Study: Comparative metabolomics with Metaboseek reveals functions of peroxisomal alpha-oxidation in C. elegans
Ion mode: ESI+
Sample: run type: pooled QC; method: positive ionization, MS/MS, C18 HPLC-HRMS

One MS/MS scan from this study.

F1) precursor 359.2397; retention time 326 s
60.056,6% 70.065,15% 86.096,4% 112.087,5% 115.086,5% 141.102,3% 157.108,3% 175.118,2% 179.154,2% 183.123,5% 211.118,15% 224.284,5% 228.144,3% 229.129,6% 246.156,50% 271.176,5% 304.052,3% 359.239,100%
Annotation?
Likely formula C15H30N6O4 ([M+H]+, ion C15H31N6O4+). (p = 0.95).
Fragment ions: 359.239 = C15H31N6O4+ (precursor); 271.176 = C12H23N4O3+; 246.156 = C9H20N5O3+; 229.129 = C9H17N4O3+; 228.144 = C9H18N5O2+; 211.118 = C9H15N4O2+; 183.123 = C8H15N4O+; 179.154 = C11H19N2+; 175.118 = C6H15N4O2+; 157.108 = C6H13N4O+; 141.102 = C7H13N2O+; 115.086 = C5H11N2O+; 112.087 = C5H10N3+; 86.096 = C5H12N+; 70.065 = C4H8N+
